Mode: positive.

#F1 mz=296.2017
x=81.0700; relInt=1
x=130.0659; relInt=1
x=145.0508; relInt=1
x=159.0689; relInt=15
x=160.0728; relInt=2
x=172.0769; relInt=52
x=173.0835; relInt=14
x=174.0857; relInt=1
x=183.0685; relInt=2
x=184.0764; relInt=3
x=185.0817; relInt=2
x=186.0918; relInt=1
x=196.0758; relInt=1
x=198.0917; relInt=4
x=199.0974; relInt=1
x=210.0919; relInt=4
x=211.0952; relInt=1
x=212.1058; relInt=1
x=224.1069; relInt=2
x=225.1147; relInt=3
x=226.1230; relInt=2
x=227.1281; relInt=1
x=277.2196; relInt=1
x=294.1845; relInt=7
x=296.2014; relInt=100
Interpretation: The ion is C20H26NO+. Class: Quinolines and derivatives. RT = 320 s.
Peak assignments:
  159.0689 C10H9NO+•
  172.0769 C11H10NO+
  173.0835 C11H11NO+•
  184.0764 C12H10NO+
  198.0917 C13H12NO+ (C7H14 lost)
  210.0919 C14H12NO+ (C6H14 lost)
  226.1230 C15H16NO+ (C5H10 lost)
  296.2014 C20H26NO+ (precursor)

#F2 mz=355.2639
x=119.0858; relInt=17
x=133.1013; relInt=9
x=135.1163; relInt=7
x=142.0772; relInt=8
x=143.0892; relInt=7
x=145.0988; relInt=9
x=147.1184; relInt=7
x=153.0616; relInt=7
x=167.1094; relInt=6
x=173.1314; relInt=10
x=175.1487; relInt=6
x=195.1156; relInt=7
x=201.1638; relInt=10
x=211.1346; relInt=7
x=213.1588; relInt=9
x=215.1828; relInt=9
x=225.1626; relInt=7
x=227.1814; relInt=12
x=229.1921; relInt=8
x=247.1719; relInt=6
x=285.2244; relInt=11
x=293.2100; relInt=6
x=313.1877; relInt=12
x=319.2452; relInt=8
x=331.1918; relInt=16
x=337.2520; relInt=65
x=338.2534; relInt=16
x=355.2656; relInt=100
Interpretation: The ion is C24H35O2+. Class: Steroids and steroid derivatives. RT = 323 s.
Peak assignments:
  119.0858 C9H11+
  147.1184 C11H15+
  175.1487 C13H19+
  201.1638 C15H21+
  227.1814 C17H23+
  247.1719 C16H23O2+
  285.2244 C20H29O+ (C4H6O lost)
  319.2452 C24H31+ (2 H2O lost)
  337.2520 C24H33O+ (H2O lost)
  355.2656 C24H35O2+ (precursor)

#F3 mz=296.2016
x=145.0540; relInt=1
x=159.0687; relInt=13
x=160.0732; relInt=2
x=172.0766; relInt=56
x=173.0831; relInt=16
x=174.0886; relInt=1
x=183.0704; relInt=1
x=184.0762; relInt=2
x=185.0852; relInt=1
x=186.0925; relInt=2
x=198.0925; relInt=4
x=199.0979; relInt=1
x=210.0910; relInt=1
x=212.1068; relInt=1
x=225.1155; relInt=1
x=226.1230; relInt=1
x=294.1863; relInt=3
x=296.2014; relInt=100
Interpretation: The ion is C20H26NO+. Class: Quinolines and derivatives. RT = 321 s.
Peak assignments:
  159.0687 C10H9NO+•
  172.0766 C11H10NO+
  198.0925 C13H12NO+ (C7H14 lost)
  296.2014 C20H26NO+ (precursor)

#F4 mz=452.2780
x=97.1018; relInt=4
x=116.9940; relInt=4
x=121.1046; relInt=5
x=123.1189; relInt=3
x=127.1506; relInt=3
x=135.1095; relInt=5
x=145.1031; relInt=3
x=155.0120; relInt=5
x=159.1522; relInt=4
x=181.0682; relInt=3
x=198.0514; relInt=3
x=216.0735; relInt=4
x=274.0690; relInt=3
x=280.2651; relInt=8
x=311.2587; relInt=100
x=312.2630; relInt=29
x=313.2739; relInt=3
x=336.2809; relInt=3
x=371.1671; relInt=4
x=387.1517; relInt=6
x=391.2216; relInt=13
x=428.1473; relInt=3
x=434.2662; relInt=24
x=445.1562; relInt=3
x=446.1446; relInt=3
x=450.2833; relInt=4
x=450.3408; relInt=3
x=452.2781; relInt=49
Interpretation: LPE 16:1, C21H42NO7P, [M+H]+; lysophosphatidylethanolamine by its class-specific fragments. Double-bond position and branching are not determined. RT = 326 s.
Peak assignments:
  97.1018 C7H13+
  155.0120 C3H8O5P+
  280.2651 C18H34NO+
  311.2587 C19H35O3+
  434.2662 C21H41NO6P+ (H2O lost)
  452.2781 C21H43NO7P+ (precursor)

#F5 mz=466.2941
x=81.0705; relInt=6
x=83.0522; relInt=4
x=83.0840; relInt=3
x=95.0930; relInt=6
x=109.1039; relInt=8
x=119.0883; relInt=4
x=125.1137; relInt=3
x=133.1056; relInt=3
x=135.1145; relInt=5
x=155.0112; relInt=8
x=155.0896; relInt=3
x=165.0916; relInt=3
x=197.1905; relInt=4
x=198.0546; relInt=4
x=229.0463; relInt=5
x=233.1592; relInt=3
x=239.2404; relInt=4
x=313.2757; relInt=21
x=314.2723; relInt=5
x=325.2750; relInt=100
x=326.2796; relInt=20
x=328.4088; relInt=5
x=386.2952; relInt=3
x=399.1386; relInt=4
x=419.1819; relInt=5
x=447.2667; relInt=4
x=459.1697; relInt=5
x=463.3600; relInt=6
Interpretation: LPE 17:1, C22H44NO7P, [M+H]+; lysophosphatidylethanolamine by its class-specific fragments. RT = 337 s.
Peak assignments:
  81.0705 C6H9+
  155.0112 C3H8O5P+
  313.2757 C19H37O3+
  314.2723 C18H36NO3+
  325.2750 C20H37O3+

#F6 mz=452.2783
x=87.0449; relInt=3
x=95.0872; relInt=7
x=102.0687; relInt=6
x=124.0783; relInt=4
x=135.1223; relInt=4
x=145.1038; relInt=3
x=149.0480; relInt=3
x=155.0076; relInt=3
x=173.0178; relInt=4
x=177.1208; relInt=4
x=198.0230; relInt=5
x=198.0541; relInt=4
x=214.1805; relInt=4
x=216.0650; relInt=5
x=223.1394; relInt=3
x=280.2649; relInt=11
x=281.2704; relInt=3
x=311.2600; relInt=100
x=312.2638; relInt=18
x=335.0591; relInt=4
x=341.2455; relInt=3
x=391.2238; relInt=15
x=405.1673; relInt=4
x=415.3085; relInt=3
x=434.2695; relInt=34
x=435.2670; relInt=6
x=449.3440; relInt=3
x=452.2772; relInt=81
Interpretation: LPE 16:1, C21H42NO7P, [M+H]+; lysophosphatidylethanolamine by its class-specific fragments. RT = 326 s.
Peak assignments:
  216.0650 C5H15NO6P+
  280.2649 C18H34NO+
  311.2600 C19H35O3+
  391.2238 C19H36O6P+ (C2H7NO lost)
  434.2695 C21H41NO6P+ (H2O lost)
  452.2772 C21H43NO7P+ (precursor)

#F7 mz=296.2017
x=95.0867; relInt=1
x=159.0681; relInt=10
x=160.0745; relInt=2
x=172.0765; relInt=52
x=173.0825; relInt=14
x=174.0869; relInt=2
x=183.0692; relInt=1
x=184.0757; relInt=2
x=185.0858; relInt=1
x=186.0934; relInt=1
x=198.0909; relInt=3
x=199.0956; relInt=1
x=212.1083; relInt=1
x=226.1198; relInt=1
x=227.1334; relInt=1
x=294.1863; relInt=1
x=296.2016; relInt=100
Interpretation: The ion is C20H26NO+. Class: Quinolines and derivatives. RT = 323 s.
Peak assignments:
  159.0681 C10H9NO+•
  172.0765 C11H10NO+
  296.2016 C20H26NO+ (precursor)

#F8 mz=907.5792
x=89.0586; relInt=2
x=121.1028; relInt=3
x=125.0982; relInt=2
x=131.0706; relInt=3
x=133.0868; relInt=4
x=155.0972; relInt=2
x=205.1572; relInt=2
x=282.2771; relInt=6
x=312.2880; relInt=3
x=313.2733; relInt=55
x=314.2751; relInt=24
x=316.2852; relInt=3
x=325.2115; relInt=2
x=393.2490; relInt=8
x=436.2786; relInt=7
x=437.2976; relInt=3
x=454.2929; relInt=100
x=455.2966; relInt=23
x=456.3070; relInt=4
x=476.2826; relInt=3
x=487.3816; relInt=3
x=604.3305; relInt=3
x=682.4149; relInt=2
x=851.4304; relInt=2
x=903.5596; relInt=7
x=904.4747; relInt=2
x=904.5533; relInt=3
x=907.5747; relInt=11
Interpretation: The ion is C42H89N2O14P2+. Class: Glycerophospholipids. RT = 347 s.
Peak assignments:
  313.2733 C19H37O3+
  907.5747 C42H89N2O14P2+ (precursor)

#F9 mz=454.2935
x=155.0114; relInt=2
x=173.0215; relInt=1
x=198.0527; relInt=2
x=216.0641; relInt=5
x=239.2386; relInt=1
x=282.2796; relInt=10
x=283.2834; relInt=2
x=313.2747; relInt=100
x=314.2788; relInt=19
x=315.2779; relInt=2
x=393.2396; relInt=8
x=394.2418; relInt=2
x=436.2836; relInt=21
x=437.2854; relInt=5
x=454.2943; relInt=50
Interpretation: Level 3: LPE 16:0 | C21H44NO7P | [M+H]+. RT = 347 s.
Peak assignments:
  216.0641 C5H15NO6P+
  282.2796 C18H36NO+
  313.2747 C19H37O3+
  393.2396 C19H38O6P+ (C2H7NO lost)
  436.2836 C21H43NO6P+ (H2O lost)
  454.2943 C21H45NO7P+ (precursor)

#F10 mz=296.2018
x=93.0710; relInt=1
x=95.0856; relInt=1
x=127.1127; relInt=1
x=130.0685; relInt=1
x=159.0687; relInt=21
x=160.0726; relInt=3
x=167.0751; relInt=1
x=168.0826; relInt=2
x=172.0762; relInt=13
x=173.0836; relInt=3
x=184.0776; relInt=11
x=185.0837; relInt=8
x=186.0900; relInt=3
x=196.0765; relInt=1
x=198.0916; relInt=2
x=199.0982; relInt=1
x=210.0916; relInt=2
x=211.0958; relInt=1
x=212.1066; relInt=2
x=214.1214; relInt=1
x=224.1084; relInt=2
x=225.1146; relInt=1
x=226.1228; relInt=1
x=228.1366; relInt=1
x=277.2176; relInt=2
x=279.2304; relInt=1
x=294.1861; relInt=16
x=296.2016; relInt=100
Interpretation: The ion is C20H26NO+. Class: Quinolines and derivatives. RT = 315 s.
Peak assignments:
  159.0687 C10H9NO+•
  168.0826 C12H10N+
  172.0762 C11H10NO+
  173.0836 C11H11NO+•
  184.0776 C12H10NO+
  185.0837 C12H11NO+•
  196.0765 C13H10NO+
  198.0916 C13H12NO+ (C7H14 lost)
  210.0916 C14H12NO+ (C6H14 lost)
  224.1084 C15H14NO+ (C5H12 lost)
  226.1228 C15H16NO+ (C5H10 lost)
  296.2016 C20H26NO+ (precursor)

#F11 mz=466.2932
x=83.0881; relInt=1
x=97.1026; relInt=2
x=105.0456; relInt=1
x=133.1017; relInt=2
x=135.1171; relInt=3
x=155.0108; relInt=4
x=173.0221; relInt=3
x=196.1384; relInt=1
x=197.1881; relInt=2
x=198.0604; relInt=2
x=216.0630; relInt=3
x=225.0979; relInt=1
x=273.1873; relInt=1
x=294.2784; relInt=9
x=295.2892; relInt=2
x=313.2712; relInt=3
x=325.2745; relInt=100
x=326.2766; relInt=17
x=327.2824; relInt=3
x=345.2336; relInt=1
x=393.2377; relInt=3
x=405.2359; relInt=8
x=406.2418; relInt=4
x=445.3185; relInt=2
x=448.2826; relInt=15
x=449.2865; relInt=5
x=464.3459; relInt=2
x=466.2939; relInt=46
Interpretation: Lipid: LPE 17:1 (C22H44NO7P, [M+H]+). RT = 342 s.
Peak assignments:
  155.0108 C3H8O5P+
  325.2745 C20H37O3+
  448.2826 C22H43NO6P+ (H2O lost)
  466.2939 C22H45NO7P+ (precursor)

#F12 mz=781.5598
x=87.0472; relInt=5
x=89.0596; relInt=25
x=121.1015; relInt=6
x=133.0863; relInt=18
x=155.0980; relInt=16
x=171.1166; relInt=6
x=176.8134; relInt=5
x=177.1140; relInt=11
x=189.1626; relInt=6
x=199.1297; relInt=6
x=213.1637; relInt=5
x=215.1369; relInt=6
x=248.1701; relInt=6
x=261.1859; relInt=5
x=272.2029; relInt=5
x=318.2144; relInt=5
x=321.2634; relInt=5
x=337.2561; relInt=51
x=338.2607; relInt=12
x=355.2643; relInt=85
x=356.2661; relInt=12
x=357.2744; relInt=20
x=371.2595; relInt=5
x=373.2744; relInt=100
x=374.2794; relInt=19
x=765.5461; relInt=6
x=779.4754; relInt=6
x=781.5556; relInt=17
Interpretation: The ion is C48H77O8+. Class: Steroids and steroid derivatives. RT = 323 s.
Peak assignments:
  121.1015 C9H13+
  171.1166 C13H15+
  213.1637 C16H21+
  261.1859 C17H25O2+
  321.2634 C17H37O5+
  337.2561 C24H33O+
  355.2643 C24H35O2+
  371.2595 C24H35O3+
  373.2744 C24H37O3+
  781.5556 C48H77O8+ (precursor)

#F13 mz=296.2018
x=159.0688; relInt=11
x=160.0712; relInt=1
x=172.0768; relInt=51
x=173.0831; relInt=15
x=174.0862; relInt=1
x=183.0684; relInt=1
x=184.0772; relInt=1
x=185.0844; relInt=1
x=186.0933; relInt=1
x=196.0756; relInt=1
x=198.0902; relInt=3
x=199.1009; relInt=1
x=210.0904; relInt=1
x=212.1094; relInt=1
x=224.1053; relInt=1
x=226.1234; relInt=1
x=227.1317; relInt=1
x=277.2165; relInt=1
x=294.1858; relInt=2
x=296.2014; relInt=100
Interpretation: The ion is C20H26NO+. Class: Quinolines and derivatives. RT = 322 s.
Peak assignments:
  159.0688 C10H9NO+•
  172.0768 C11H10NO+
  296.2014 C20H26NO+ (precursor)

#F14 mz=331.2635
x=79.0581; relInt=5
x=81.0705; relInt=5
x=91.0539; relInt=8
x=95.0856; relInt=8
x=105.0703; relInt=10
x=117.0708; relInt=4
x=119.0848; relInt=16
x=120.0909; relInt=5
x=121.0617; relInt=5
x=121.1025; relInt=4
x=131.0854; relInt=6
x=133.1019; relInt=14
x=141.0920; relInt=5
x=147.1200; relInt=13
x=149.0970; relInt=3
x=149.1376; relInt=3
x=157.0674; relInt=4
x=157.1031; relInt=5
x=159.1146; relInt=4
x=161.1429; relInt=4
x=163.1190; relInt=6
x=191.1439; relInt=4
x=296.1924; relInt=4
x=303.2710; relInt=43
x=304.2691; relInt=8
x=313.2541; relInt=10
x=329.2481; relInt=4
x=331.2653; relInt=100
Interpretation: The ion is C22H35O2+. RT = 333 s.
Peak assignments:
  81.0705 C6H9+
  91.0539 C7H7+
  95.0856 C7H11+
  105.0703 C8H9+
  117.0708 C9H9+
  121.1025 C9H13+
  131.0854 C10H11+
  141.0920 C8H13O2+
  149.0970 C10H13O+
  191.1439 C13H19O+
  303.2710 C21H35O+ (CO lost)
  313.2541 C22H33O+ (H2O lost)
  331.2653 C22H35O2+ (precursor)

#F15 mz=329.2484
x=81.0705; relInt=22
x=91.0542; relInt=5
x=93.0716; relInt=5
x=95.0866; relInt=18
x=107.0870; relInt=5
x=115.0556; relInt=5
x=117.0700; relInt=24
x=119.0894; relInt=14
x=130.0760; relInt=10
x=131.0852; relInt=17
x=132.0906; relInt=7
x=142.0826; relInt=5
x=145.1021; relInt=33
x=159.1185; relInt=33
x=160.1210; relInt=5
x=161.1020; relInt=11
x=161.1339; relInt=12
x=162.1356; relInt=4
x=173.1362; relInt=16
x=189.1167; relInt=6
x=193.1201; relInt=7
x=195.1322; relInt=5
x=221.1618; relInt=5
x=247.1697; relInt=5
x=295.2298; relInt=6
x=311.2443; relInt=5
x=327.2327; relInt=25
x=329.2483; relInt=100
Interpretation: The ion is C22H33O2+. RT = 319 s.
Peak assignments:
  81.0705 C6H9+
  91.0542 C7H7+
  95.0866 C7H11+
  107.0870 C8H11+
  115.0556 C9H7+
  117.0700 C9H9+
  131.0852 C10H11+
  145.1021 C11H13+
  159.1185 C12H15+
  161.1339 C12H17+
  247.1697 C16H23O2+ (C6H10 lost)
  329.2483 C22H33O2+ (precursor)

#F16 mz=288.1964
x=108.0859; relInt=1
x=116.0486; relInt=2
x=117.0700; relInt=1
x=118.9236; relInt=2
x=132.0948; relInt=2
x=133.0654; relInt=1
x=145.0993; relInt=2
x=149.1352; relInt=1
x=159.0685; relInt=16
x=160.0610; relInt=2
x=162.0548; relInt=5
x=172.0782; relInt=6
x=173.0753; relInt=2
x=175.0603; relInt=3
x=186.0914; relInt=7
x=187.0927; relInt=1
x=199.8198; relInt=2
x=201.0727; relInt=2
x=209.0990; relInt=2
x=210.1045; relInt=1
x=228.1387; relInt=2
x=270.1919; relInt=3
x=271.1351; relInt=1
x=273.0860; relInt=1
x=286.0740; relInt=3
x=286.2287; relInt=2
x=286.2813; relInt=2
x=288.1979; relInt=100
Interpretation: The ion is C18H26NO2+. Class: Quinolines and derivatives. RT = 326 s.
Peak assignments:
  117.0700 C9H9+
  132.0948 C10H12+•
  133.0654 C9H9O+
  159.0685 C10H9NO+•
  162.0548 C9H8NO2+
  186.0914 C12H12NO+
  228.1387 C15H18NO+ (C3H8O lost)
  288.1979 C18H26NO2+ (precursor)

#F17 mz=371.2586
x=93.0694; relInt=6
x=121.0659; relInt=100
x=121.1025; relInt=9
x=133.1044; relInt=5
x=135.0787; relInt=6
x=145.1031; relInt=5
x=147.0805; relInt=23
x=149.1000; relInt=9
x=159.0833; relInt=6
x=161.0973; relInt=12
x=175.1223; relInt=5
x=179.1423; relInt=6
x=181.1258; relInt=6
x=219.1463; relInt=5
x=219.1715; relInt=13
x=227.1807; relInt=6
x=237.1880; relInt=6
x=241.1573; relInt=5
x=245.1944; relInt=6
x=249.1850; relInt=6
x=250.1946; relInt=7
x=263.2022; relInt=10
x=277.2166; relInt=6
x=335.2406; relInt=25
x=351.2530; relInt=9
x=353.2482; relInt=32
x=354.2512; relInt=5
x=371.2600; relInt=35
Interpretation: Ion formula probably C24H35O3+. RT = 338 s.
Peak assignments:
  93.0694 C7H9+
  121.0659 C8H9O+
  121.1025 C9H13+
  147.0805 C10H11O+
  161.0973 C11H13O+
  227.1807 C17H23+
  249.1850 C16H25O2+
  263.2022 C17H27O2+
  277.2166 C18H29O2+ (C6H6O lost)
  335.2406 C24H31O+ (2 H2O lost)
  353.2482 C24H33O2+ (H2O lost)
  371.2600 C24H35O3+ (precursor)

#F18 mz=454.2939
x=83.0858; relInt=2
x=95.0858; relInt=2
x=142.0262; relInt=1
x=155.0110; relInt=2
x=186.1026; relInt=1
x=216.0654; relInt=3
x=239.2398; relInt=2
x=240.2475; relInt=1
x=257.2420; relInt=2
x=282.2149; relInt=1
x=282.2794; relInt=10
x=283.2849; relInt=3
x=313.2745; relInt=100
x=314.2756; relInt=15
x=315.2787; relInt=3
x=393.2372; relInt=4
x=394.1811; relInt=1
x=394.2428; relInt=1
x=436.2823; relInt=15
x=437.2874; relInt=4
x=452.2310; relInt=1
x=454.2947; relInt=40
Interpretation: Level 3: LPE 16:0 | C21H44NO7P | [M+H]+. RT = 346 s.
Peak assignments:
  282.2794 C18H36NO+
  313.2745 C19H37O3+
  436.2823 C21H43NO6P+ (H2O lost)
  454.2947 C21H45NO7P+ (precursor)

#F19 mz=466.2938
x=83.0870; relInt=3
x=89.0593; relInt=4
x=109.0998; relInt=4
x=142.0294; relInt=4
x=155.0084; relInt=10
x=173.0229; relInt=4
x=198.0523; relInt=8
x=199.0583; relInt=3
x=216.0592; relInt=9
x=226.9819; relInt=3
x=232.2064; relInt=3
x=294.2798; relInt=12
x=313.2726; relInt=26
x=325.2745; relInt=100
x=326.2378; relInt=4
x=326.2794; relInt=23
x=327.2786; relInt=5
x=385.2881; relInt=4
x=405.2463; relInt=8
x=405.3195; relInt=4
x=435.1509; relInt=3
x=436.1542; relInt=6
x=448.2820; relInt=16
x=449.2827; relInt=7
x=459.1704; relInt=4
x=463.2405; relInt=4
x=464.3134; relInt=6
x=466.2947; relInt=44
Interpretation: [M+H]+ of LPE 17:1, C22H44NO7P (rule-based lipid annotation). RT = 344 s.
Peak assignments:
  89.0593 C4H9O2+
  198.0523 C5H13NO5P+
  294.2798 C19H36NO+
  325.2745 C20H37O3+
  448.2820 C22H43NO6P+ (H2O lost)
  466.2947 C22H45NO7P+ (precursor)

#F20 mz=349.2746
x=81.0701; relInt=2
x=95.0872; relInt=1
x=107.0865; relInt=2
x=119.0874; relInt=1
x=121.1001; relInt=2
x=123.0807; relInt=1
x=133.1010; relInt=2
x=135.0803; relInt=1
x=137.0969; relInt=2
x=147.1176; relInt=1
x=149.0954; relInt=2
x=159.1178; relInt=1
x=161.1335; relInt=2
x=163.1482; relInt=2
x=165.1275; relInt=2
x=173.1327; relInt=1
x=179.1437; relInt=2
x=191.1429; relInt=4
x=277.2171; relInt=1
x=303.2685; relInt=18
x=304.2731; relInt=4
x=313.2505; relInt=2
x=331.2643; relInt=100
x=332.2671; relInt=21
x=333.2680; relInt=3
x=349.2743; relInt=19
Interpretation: The ion is C22H37O3+. RT = 332 s.
Peak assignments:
  303.2685 C21H35O+ (CH2O2 lost)
  331.2643 C22H35O2+ (H2O lost)
  349.2743 C22H37O3+ (precursor)

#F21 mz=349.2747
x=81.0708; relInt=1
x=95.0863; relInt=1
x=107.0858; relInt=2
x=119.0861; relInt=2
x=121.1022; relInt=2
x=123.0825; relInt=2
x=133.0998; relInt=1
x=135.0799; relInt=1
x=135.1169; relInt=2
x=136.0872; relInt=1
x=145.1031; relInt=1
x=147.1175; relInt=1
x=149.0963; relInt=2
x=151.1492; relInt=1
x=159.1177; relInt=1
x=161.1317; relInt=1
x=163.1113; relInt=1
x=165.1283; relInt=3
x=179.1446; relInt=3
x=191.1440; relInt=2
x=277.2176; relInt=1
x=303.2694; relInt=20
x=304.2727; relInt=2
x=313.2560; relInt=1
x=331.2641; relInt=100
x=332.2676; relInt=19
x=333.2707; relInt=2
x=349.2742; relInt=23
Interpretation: The ion is C22H37O3+. RT = 333 s.
Peak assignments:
  303.2694 C21H35O+ (CH2O2 lost)
  331.2641 C22H35O2+ (H2O lost)
  349.2742 C22H37O3+ (precursor)

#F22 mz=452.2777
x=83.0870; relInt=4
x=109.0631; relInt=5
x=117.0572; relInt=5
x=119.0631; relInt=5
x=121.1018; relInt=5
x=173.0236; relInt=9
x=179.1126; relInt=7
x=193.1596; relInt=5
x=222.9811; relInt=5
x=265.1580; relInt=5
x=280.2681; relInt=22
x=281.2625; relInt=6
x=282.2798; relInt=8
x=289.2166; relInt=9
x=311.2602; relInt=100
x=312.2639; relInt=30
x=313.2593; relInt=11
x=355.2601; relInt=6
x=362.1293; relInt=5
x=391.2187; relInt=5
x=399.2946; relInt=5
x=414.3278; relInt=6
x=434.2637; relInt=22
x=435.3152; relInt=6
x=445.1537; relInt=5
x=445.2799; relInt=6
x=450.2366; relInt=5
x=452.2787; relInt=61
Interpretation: Fragments are those of a lysophosphatidylethanolamine. Mass fits LPE 16:1, C21H42NO7P, as [M+H]+. RT = 324 s.
Peak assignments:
  83.0870 C6H11+
  121.1018 C9H13+
  193.1596 C13H21O+
  265.1580 C12H26O4P+
  282.2798 C18H36NO+
  289.2166 C19H29O2+
  311.2602 C19H35O3+
  355.2601 C17H40O5P+ (C4H3NO2 lost)
  452.2787 C21H43NO7P+ (precursor)

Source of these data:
Sample origin: Homo sapiens
Mass spectrometer: maXis
Study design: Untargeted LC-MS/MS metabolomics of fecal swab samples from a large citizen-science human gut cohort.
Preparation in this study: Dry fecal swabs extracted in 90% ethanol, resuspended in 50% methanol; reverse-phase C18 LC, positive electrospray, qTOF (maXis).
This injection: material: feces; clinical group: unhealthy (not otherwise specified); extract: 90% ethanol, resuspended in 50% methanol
Data set: AmericanGut3K dataset
